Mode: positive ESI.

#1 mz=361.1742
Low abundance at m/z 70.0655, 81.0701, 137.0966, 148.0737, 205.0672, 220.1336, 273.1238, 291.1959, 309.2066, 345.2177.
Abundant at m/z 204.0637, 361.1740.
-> Ion formula C17H26N2NaO5+; adduct and structure open. This ion alone may not settle the call. Observed at 3.1 min.
Peak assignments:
- 361.1740 C17H26N2NaO5+ precursor
- 273.1238 C15H17N2O3+
- 220.1336 C13H18NO2+
- 204.0637 C9H11NNaO3+
- 148.0737 C7H11NNaO+
- 137.0966 C9H13O+
- 81.0701 C6H9+
- 70.0655 C4H8N+

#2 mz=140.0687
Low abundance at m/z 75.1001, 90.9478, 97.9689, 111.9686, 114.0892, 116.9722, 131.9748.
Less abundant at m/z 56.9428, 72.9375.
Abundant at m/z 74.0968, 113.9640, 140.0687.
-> No annotation. Observed at 5.2 min.

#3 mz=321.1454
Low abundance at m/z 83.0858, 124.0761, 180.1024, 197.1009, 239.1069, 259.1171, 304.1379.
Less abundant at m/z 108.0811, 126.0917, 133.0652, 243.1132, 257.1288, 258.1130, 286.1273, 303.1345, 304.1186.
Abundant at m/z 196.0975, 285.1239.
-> Tentative composition C16H21N2O5+. Observed at 3.0 min.
Peak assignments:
- 304.1186 C16H18NO5+
- 303.1345 C16H19N2O4+
- 285.1239 C16H17N2O3+
- 258.1130 C15H16NO3+
- 257.1288 C15H17N2O2+
- 243.1132 C14H15N2O2+
- 196.0975 C10H14NO3+
- 180.1024 C10H14NO2+
- 133.0652 C9H9O+
- 126.0917 C7H12NO+
- 124.0761 C7H10NO+
- 108.0811 C7H10N+
- 83.0858 C6H11+

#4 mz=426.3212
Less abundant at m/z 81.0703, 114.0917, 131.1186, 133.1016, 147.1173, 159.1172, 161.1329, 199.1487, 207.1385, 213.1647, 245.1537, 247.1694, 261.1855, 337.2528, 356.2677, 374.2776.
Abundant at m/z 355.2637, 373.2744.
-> Ion formula C24H44NO5+; adduct and structure open. Observed at 4.2 min.
Peak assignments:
- 373.2744 C24H37O3+
- 355.2637 C24H35O2+
- 337.2528 C24H33O+
- 213.1647 C16H21+
- 207.1385 C13H19O2+
- 199.1487 C15H19+
- 161.1329 C12H17+
- 159.1172 C12H15+
- 147.1173 C11H15+
- 133.1016 C10H13+
- 81.0703 C6H9+

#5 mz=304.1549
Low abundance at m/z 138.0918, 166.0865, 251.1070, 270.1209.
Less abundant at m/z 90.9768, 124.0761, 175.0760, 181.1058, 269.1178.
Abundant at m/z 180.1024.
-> Ion formula C17H22NO4+; adduct and structure open. Observed at 3.7 min.
Peak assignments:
- 269.1178 C17H17O3+
- 251.1070 C17H15O2+
- 180.1024 C10H14NO2+
- 175.0760 C11H11O2+
- 166.0865 C9H12NO2+

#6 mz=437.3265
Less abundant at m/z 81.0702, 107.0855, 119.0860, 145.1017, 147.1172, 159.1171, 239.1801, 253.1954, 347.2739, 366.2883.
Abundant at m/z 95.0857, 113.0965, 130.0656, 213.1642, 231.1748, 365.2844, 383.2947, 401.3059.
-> Likely formula C26H44O5 ([M+H]+, ion C26H45O5+). Class: Steroids and steroid derivatives. Observed at 3.9 min.
Peak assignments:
- 401.3059 C26H41O3+
- 383.2947 C26H39O2+
- 365.2844 C26H37O+
- 347.2739 C26H35+
- 239.1801 C18H23+
- 231.1748 C16H23O+
- 213.1642 C16H21+
- 159.1171 C12H15+
- 147.1172 C11H15+
- 145.1017 C11H13+
- 119.0860 C9H11+
- 113.0965 C7H13O+
- 107.0855 C8H11+
- 95.0857 C7H11+
- 81.0702 C6H9+

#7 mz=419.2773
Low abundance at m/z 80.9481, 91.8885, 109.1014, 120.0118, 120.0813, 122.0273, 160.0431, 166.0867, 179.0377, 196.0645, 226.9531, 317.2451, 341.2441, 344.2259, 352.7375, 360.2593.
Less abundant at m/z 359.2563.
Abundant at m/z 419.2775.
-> Likely formula C23H40O5 ([M+Na]+, ion C23H40NaO5+). Observed at 5.4 min.
Peak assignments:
- 419.2775 C23H40NaO5+ precursor
- 359.2563 C21H36NaO3+
- 317.2451 C19H34NaO2+
- 109.1014 C8H13+

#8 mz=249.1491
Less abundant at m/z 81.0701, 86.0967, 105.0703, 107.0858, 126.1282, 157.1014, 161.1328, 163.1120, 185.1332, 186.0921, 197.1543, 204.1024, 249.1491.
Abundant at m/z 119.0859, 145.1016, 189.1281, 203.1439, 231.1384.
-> Precursor ion composition C15H21O3+; no structure assigned. Observed at 2.8 min.
Peak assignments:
- 249.1491 C15H21O3+ precursor
- 231.1384 C15H19O2+
- 203.1439 C14H19O+
- 189.1281 C13H17O+
- 185.1332 C14H17+
- 163.1120 C11H15O+
- 161.1328 C12H17+
- 157.1014 C12H13+
- 145.1016 C11H13+
- 119.0859 C9H11+
- 107.0858 C8H11+
- 105.0703 C8H9+
- 81.0701 C6H9+

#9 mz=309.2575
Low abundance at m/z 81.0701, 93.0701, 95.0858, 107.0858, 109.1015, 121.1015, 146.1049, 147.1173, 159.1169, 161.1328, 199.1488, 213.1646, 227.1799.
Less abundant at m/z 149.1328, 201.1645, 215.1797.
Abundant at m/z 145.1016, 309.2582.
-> Ion formula C23H33+; adduct and structure open. Possibly formed in the source. Observed at 4.7 min.
Peak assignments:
- 309.2582 C23H33+ precursor
- 227.1799 C17H23+
- 215.1797 C16H23+
- 213.1646 C16H21+
- 201.1645 C15H21+
- 199.1488 C15H19+
- 161.1328 C12H17+
- 159.1169 C12H15+
- 149.1328 C11H17+
- 147.1173 C11H15+
- 145.1016 C11H13+
- 121.1015 C9H13+
- 109.1015 C8H13+
- 107.0858 C8H11+
- 95.0858 C7H11+
- 93.0701 C7H9+
- 81.0701 C6H9+

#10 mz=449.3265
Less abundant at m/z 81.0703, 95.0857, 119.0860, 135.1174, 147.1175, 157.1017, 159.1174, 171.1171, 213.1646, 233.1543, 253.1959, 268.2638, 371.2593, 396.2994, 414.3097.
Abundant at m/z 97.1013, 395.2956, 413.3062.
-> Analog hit: trihydroxycholestanoic acid | CC(CCCC(C)C1CCC2C3C(O)CC4CC(O)CCC4(C)C3CC(O)C12C)C(=O)O | [M+H]+ | delta -2.0157 | -H2. Likely C27H44O5, observed as [M+H]+. Treat the relationship as a lead only. Observed at 4.7 min.
Peak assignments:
- 413.3062 C27H41O3+
- 395.2956 C27H39O2+
- 233.1543 C15H21O2+
- 213.1646 C16H21+
- 171.1171 C13H15+
- 159.1174 C12H15+
- 157.1017 C12H13+
- 147.1175 C11H15+
- 135.1174 C10H15+
- 119.0860 C9H11+
- 97.1013 C7H13+
- 95.0857 C7H11+
- 81.0703 C6H9+

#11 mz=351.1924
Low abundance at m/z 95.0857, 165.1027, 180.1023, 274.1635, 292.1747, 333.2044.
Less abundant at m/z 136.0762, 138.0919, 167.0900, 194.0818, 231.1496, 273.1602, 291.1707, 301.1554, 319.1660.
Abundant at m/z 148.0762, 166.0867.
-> Tentative composition C18H27N2O5+. Observed at 3.2 min.
Peak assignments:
- 319.1660 C17H23N2O4+
- 301.1554 C17H21N2O3+
- 291.1707 C16H23N2O3+
- 273.1602 C16H21N2O2+
- 231.1496 C14H19N2O+
- 194.0818 C10H12NO3+
- 180.1023 C10H14NO2+
- 166.0867 C9H12NO2+
- 165.1027 C9H13N2O+
- 148.0762 C9H10NO+
- 138.0919 C8H12NO+
- 136.0762 C8H10NO+
- 95.0857 C7H11+

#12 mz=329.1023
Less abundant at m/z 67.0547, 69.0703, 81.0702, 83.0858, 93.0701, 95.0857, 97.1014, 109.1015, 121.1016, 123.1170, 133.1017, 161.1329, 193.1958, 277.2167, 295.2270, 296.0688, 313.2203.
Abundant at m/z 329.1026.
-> Likely formula C18H16O6 ([M+H]+, ion C18H17O6+). Observed at 4.9 min.
Peak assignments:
- 329.1026 C18H17O6+ precursor
- 296.0688 C17H12O5+•
- 133.1017 C10H13+
- 95.0857 C7H11+
- 93.0701 C7H9+
- 83.0858 C6H11+
- 81.0702 C6H9+
- 69.0703 C5H9+
- 67.0547 C5H7+

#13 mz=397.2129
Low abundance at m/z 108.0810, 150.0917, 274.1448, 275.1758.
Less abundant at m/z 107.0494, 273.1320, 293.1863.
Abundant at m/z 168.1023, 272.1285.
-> Tentative composition C23H29N2O4+. This ion alone may not settle the call. Observed at 3.8 min.
Peak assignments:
- 293.1863 C16H25N2O3+
- 275.1758 C16H23N2O2+
- 274.1448 C16H20NO3+
- 272.1285 C16H18NO3+
- 168.1023 C9H14NO2+
- 150.0917 C9H12NO+
- 108.0810 C7H10N+
- 107.0494 C7H7O+

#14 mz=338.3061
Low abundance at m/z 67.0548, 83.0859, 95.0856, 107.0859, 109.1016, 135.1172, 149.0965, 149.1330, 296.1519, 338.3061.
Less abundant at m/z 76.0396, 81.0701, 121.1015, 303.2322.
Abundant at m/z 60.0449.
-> Ion formula C21H40NO2+; adduct and structure open. Observed at 5.3 min.
Peak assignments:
- 338.3061 C21H40NO2+ precursor
- 149.1330 C11H17+
- 149.0965 C10H13O+
- 135.1172 C10H15+
- 121.1015 C9H13+
- 109.1016 C8H13+
- 107.0859 C8H11+
- 95.0856 C7H11+
- 83.0859 C6H11+
- 81.0701 C6H9+
- 76.0396 C2H6NO2+
- 67.0548 C5H7+
- 60.0449 C2H6NO+

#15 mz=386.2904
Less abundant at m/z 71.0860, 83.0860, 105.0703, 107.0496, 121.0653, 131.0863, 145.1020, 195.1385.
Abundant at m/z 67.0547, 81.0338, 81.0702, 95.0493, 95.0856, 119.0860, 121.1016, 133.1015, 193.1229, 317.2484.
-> Ion formula C21H40NO5+; adduct and structure open. Observed at 4.4 min.
Peak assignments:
- 195.1385 C12H19O2+
- 193.1229 C12H17O2+
- 145.1020 C11H13+
- 133.1015 C10H13+
- 131.0863 C10H11+
- 121.1016 C9H13+
- 121.0653 C8H9O+
- 119.0860 C9H11+
- 107.0496 C7H7O+
- 105.0703 C8H9+
- 95.0856 C7H11+
- 95.0493 C6H7O+
- 83.0860 C6H11+
- 81.0702 C6H9+
- 81.0338 C5H5O+
- 71.0860 C5H11+
- 67.0547 C5H7+

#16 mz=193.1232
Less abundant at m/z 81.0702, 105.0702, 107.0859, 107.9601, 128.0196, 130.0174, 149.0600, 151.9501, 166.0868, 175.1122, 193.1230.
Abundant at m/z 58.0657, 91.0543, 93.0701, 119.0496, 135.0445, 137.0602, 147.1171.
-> Likely formula C12H16O2 ([M+H]+, ion C12H17O2+). Observed at 4.6 min.
Ranked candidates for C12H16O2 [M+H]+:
- Senkyunolide A, CCCCC1OC(=O)C2=C1CCC=C2 0.27
- ibufenac, CC(C)Cc1ccc(CC(=O)O)cc1 0.07
- 4-oxatetracyclo[5.5.1.02,6.08,12]tridecan-3-one, O=C1OCC2C3CC(C4CCCC34)C12 0.05
- something else 0.61
Peak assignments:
- 193.1230 C12H17O2+ precursor
- 175.1122 C12H15O+
- 149.0600 C9H9O2+
- 147.1171 C11H15+
- 137.0602 C8H9O2+
- 135.0445 C8H7O2+
- 119.0496 C8H7O+
- 107.0859 C8H11+
- 105.0702 C8H9+
- 93.0701 C7H9+
- 91.0543 C7H7+
- 81.0702 C6H9+

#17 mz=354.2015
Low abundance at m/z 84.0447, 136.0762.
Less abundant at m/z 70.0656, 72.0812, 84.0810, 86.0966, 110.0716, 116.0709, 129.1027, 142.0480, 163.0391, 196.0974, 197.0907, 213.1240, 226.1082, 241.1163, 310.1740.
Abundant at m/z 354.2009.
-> Likely formula C15H29N3O5 ([M+Na]+, ion C15H29N3NaO5+). Observed at 2.1 min.
Peak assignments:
- 354.2009 C15H29N3NaO5+ precursor
- 310.1740 C13H25N3NaO4+
- 241.1163 C9H18N2NaO4+
- 226.1082 C11H16NO4+
- 213.1240 C10H17N2O3+
- 197.0907 C7H14N2NaO3+
- 196.0974 C10H14NO3+
- 163.0391 C9H7O3+
- 142.0480 C4H9NNaO3+
- 136.0762 C8H10NO+
- 129.1027 C6H13N2O+
- 116.0709 C5H10NO2+
- 110.0716 C5H8N3+
- 86.0966 C5H12N+
- 84.0810 C5H10N+
- 84.0447 C4H6NO+
- 72.0812 C4H10N+
- 70.0656 C4H8N+

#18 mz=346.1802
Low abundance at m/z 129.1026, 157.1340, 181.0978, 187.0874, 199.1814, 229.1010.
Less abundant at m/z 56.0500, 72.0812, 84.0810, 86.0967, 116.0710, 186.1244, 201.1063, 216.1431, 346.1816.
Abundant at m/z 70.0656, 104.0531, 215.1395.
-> Likely formula C15H27N3O4S ([M+H]+, ion C15H28N3O4S+). Observed at 2.0 min.
Ranked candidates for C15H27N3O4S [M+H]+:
- Met-Pro-Val, CSCCC(N)C(=O)N1CCCC1C(=O)NC(C(=O)O)C(C)C 0.32
- something else 0.68
Peak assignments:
- 346.1816 C15H28N3O4S+ precursor
- 229.1010 C10H17N2O2S+
- 215.1395 C10H19N2O3+
- 201.1063 C9H17N2OS+
- 199.1814 C11H23N2O+
- 187.0874 C11H11N2O+
- 186.1244 C8H16N3O2+
- 181.0978 C9H13N2O2+
- 157.1340 C8H17N2O+
- 129.1026 C6H13N2O+
- 116.0710 C5H10NO2+
- 104.0531 C4H10NS+
- 86.0967 C5H12N+
- 84.0810 C5H10N+
- 72.0812 C4H10N+
- 70.0656 C4H8N+
- 56.0500 C3H6N+

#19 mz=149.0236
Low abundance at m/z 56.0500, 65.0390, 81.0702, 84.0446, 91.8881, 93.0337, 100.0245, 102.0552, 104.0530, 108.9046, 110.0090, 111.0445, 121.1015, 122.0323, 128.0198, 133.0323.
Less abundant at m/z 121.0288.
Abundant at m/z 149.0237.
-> Ion formula C8H5O3+; adduct and structure open. Observed at 5.7 min.
Peak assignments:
- 149.0237 C8H5O3+ precursor
- 121.0288 C7H5O2+
- 93.0337 C6H5O+
- 65.0390 C5H5+

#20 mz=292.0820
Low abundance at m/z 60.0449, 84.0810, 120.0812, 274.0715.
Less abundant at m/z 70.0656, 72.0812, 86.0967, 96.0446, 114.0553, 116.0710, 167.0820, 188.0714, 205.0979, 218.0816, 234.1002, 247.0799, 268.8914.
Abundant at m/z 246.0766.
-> Ion formula C14H14NO6+; adduct and structure open. Observed at 1.9 min.
Peak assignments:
- 274.0715 C14H12NO5+
- 246.0766 C13H12NO4+
- 218.0816 C12H12NO3+
- 188.0714 C11H10NO2+
- 120.0812 C8H10N+
- 114.0553 C5H8NO2+
- 96.0446 C5H6NO+
- 70.0656 C4H8N+
- 60.0449 C2H6NO+

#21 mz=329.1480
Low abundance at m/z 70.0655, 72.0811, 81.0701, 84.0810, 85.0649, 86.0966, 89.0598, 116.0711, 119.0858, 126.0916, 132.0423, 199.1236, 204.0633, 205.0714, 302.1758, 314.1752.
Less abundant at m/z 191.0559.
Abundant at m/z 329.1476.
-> Ion formula C16H22N2NaO4+; adduct and structure open. This ion alone may not settle the call. Observed at 2.8 min.
Peak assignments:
- 329.1476 C16H22N2NaO4+ precursor
- 205.0714 C9H12NNaO3+•
- 204.0633 C9H11NNaO3+
- 199.1236 C13H15N2+
- 191.0559 C8H10NNaO3+•
- 132.0423 C6H7NNaO+
- 126.0916 C7H12NO+
- 119.0858 C9H11+
- 116.0711 C5H10NO2+
- 86.0966 C5H12N+
- 85.0649 C5H9O+
- 84.0810 C5H10N+
- 81.0701 C6H9+
- 72.0811 C4H10N+
- 70.0655 C4H8N+

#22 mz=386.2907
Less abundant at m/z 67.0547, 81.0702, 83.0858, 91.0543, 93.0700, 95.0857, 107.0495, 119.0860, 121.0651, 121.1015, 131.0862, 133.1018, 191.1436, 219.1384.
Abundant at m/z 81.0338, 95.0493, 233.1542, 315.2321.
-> Likely formula C21H36O5 ([M+NH4]+, ion C21H40NO5+). Observed at 4.8 min.
Peak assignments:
- 315.2321 C21H31O2+
- 191.1436 C13H19O+
- 133.1018 C10H13+
- 131.0862 C10H11+
- 121.1015 C9H13+
- 121.0651 C8H9O+
- 119.0860 C9H11+
- 107.0495 C7H7O+
- 95.0857 C7H11+
- 95.0493 C6H7O+
- 93.0700 C7H9+
- 91.0543 C7H7+
- 83.0858 C6H11+
- 81.0702 C6H9+
- 81.0338 C5H5O+
- 67.0547 C5H7+

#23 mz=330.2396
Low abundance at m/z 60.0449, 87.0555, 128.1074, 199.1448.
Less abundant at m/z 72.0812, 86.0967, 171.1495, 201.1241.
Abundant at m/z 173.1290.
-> Likely formula C16H31N3O4 ([M+H]+, ion C16H32N3O4+). Observed at 2.5 min.
Peak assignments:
- 201.1241 C9H17N2O3+
- 199.1448 C10H19N2O2+
- 173.1290 C8H17N2O2+
- 171.1495 C9H19N2O+
- 128.1074 C7H14NO+
- 87.0555 C3H7N2O+
- 86.0967 C5H12N+
- 72.0812 C4H10N+
- 60.0449 C2H6NO+

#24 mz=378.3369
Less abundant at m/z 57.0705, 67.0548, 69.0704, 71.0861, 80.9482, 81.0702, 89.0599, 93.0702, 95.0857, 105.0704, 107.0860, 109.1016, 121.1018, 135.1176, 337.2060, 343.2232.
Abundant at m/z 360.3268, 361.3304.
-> Ion formula C24H44NO2+; adduct and structure open. Observed at 6.1 min.
Peak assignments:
- 360.3268 C24H42NO+
- 135.1176 C10H15+
- 121.1018 C9H13+
- 109.1016 C8H13+
- 107.0860 C8H11+
- 105.0704 C8H9+
- 95.0857 C7H11+
- 93.0702 C7H9+
- 81.0702 C6H9+
- 71.0861 C5H11+
- 69.0704 C5H9+
- 67.0548 C5H7+
- 57.0705 C4H9+

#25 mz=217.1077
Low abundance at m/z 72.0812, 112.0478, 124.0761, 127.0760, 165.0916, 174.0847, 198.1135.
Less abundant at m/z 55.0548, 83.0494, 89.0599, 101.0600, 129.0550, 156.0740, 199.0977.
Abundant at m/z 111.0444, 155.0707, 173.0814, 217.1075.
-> Ion formula C10H17O5+; adduct and structure open. Observed at 2.7 min.
Peak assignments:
- 217.1075 C10H17O5+ precursor
- 199.0977 C10H15O4+
- 173.0814 C8H13O4+
- 155.0707 C8H11O3+
- 129.0550 C6H9O3+
- 127.0760 C7H11O2+
- 111.0444 C6H7O2+
- 101.0600 C5H9O2+
- 89.0599 C4H9O2+
- 83.0494 C5H7O+
- 55.0548 C4H7+

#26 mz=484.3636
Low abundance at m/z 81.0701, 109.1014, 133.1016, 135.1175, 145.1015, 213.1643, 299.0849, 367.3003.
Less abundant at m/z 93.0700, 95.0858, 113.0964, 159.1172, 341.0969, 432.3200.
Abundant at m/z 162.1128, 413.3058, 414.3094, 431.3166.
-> Ion formula C27H50NO6+; adduct and structure open. Class: Steroids and steroid derivatives. Observed at 4.5 min.
Peak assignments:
- 431.3166 C27H43O4+
- 413.3058 C27H41O3+
- 367.3003 C26H39O+
- 213.1643 C16H21+
- 162.1128 C7H16NO3+
- 159.1172 C12H15+
- 145.1015 C11H13+
- 135.1175 C10H15+
- 133.1016 C10H13+
- 113.0964 C7H13O+
- 109.1014 C8H13+
- 95.0858 C7H11+
- 93.0700 C7H9+
- 81.0701 C6H9+

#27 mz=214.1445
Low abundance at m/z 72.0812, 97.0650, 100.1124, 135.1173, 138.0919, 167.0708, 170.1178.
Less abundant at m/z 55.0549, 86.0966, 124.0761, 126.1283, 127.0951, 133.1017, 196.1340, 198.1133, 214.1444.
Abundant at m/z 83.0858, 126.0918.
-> Ion formula C11H20NO3+; adduct and structure open. Observed at 2.7 min.
Peak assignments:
- 214.1444 C11H20NO3+ precursor
- 198.1133 C10H16NO3+
- 196.1340 C11H18NO2+
- 170.1178 C9H16NO2+
- 138.0919 C8H12NO+
- 135.1173 C10H15+
- 133.1017 C10H13+
- 126.1283 C8H16N+
- 126.0918 C7H12NO+
- 124.0761 C7H10NO+
- 100.1124 C6H14N+
- 97.0650 C6H9O+
- 86.0966 C5H12N+
- 83.0858 C6H11+
- 72.0812 C4H10N+
- 55.0549 C4H7+

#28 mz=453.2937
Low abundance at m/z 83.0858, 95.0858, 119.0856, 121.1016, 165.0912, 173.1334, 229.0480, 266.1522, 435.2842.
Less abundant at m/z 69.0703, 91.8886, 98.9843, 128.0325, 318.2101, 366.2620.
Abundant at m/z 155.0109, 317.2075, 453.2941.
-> Likely formula C22H42N2O6 ([M+Na]+, ion C22H42N2NaO6+). Observed at 5.4 min.
Ranked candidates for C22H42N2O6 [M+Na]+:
- N-3-hydroxy-13-methyl-hexadecanoyl glycyl-serine, CC(C)CCCCCCCCCCCC(O)CC(=O)NCC(=O)NC(CO)C(=O)O 0.05
- CCCCCCCCCCCCCCCC(=O)NC(CO)C(=O)NC(CO)C(=O)O (in silico) 0.04
- CCCC(C)CCCCCCCCCC(O)CC(=O)NCC(=O)NC(CO)C(=O)O 0.03
- something else 0.88
Peak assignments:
- 453.2941 C22H42N2NaO6+ precursor
- 435.2842 C22H40N2NaO5+
- 366.2620 C19H37NNaO4+
- 317.2075 C15H29N2O5+
- 173.1334 C13H17+
- 165.0912 C10H13O2+
- 128.0325 C3H7NNaO3+
- 121.1016 C9H13+
- 119.0856 C9H11+
- 95.0858 C7H11+
- 83.0858 C6H11+
- 69.0703 C5H9+

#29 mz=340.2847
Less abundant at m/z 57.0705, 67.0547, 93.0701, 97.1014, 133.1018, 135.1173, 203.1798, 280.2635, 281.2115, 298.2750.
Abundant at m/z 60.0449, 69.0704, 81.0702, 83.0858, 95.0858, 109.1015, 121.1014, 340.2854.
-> Ion formula C20H38NO3+; adduct and structure open. Observed at 6.1 min.
Peak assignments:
- 340.2854 C20H38NO3+ precursor
- 298.2750 C18H36NO2+
- 281.2115 C17H29O3+
- 280.2635 C18H34NO+
- 135.1173 C10H15+
- 133.1018 C10H13+
- 121.1014 C9H13+
- 109.1015 C8H13+
- 97.1014 C7H13+
- 95.0858 C7H11+
- 93.0701 C7H9+
- 83.0858 C6H11+
- 81.0702 C6H9+
- 69.0704 C5H9+
- 67.0547 C5H7+
- 60.0449 C2H6NO+
- 57.0705 C4H9+

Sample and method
Sample origin: Homo sapiens
Acquired on: Q Exactive
Preparation in this study: Feces extracted with methanol-water (1:1), sulfadimethoxine internal standard; reverse phase C18 LC, Q Exactive, electrospray positive mode.
This injection: material form: aqueous; material: feces; method: Q Exactive, C18 reverse phase, positive mode; treatment: omnivore diet; extract: methanol-water (1:1)
Title: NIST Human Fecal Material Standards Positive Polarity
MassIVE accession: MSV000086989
